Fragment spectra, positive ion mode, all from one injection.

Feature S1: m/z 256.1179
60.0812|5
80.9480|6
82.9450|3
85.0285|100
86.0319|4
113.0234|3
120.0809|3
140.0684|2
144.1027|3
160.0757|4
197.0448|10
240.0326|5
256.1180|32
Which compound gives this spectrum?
Ion formula C12H18NO5+; adduct and structure open. tR 33 s.
Assigned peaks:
m/z 256.1180 C12H18NO5+ precursor
m/z 197.0448 C9H9O5+
m/z 85.0285 C4H5O2+
m/z 60.0812 C3H10N+

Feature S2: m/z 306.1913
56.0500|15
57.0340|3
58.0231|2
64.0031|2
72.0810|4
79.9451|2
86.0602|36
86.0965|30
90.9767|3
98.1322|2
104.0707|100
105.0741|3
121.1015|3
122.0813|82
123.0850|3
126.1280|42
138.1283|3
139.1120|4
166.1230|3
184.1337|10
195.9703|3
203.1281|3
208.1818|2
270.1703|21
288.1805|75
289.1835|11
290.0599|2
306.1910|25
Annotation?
C14H28NO6+; most likely C14H27NO6 as [M+H]+. No structure assigned. Likely class: Fatty Acyls. tR 172 s.
Assigned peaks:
m/z 306.1910 C14H28NO6+ precursor
m/z 288.1805 C14H26NO5+
m/z 270.1703 C14H24NO4+
m/z 184.1337 C10H18NO2+
m/z 139.1120 C9H15O+
m/z 126.1280 C8H16N+
m/z 122.0813 C4H12NO3+
m/z 104.0707 C4H10NO2+
m/z 86.0965 C5H12N+
m/z 86.0602 C4H8NO+
m/z 56.0500 C3H6N+
Chance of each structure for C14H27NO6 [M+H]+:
O=C(O)CCCCCCCCC(=O)NC(CO)(CO)CO (in silico) (22%)
other (78%)

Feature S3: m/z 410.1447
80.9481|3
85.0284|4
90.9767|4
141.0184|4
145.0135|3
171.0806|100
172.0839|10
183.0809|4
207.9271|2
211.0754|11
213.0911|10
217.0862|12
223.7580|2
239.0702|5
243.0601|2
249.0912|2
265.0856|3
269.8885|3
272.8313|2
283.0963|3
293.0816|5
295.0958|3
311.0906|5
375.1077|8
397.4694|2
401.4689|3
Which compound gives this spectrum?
C19H24NO9+; most likely C19H20O9 as [M+NH4]+. No structure assigned. tR 178 s.
Assigned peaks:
m/z 375.1077 C19H19O8+
m/z 293.0816 C18H13O4+
m/z 217.0862 C13H13O3+
m/z 213.0911 C14H13O2+
m/z 211.0754 C14H11O2+
m/z 183.0809 C13H11O+
m/z 171.0806 C12H11O+
m/z 141.0184 C6H5O4+

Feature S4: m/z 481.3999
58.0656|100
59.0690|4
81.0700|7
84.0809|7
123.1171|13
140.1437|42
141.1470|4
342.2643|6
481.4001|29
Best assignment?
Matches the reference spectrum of Bis(2,2,6,6-tetramethyl-4-piperidyl)sebacate. Formula C28H52N2O4, ion [M+H]+, structure CC1(C)CC(OC(=O)CCCCCCCCC(=O)OC2CC(C)(C)NC(C)(C)C2)CC(C)(C)N1. (Lipids and lipid-like molecules > Fatty Acyls). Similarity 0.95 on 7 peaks. tR 198 s.
Assigned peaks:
m/z 481.4001 C28H53N2O4+ precursor
m/z 342.2643 C19H36NO4+ from *OC(=O)CCCCCCCCC(=O)OC1CC(C)(C)NC(C)(C)C1
m/z 140.1437 C9H18N+ from *C1CC(C)(C)NC(C)(C)C1
m/z 123.1171 C9H15+
m/z 84.0809 C5H10N+ tetrahydropyridinium (piperidine type)
m/z 81.0700 C6H9+
m/z 58.0656 C3H8N+

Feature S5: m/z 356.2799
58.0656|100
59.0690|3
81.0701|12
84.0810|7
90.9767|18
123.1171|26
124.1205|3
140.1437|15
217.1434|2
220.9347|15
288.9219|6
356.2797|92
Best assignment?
C20H38NO4+; most likely C20H37NO4 as [M+H]+. No structure assigned. Likely class: Fatty Acyls. tR 233 s.
Assigned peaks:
m/z 356.2797 C20H38NO4+ precursor
m/z 140.1437 C9H18N+
m/z 123.1171 C9H15+
m/z 84.0810 C5H10N+
m/z 81.0701 C6H9+
m/z 58.0656 C3H8N+
Chance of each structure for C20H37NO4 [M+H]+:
COC(=O)CCCCCCCCC(=O)OC1CC(C)(C)NC(C)(C)C1 (in silico) (11%)
CCC(C)(CC(C)(C)C(=O)OC)C(=O)OC1CC(C)(C)NC(C)(C)C1 (3%)
other (86%)

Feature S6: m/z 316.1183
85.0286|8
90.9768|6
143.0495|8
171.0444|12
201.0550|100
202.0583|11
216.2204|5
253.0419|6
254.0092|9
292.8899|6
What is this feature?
Ion formula C17H18NO5+; adduct and structure open. tR 245 s.
Assigned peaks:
m/z 201.0550 C12H9O3+
m/z 171.0444 C11H7O2+
m/z 143.0495 C10H7O+
m/z 85.0286 C4H5O2+

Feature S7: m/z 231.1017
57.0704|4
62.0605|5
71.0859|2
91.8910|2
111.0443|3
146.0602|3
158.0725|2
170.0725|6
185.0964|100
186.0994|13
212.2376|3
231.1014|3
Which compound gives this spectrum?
C14H15O3+; most likely C14H14O3 as [M+H]+. No structure assigned. Likely class: Naphthalenes. tR 258 s.
Assigned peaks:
m/z 231.1014 C14H15O3+ precursor
m/z 185.0964 C13H13O+
m/z 57.0704 C4H9+

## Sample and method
Organism: Homo sapiens
Acquired on: Q Exactive
Study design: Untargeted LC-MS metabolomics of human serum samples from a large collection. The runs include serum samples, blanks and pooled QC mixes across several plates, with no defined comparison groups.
Run details: material: serum
Project: U19 T1000 Serum Untargeted Metabolomics
Accession: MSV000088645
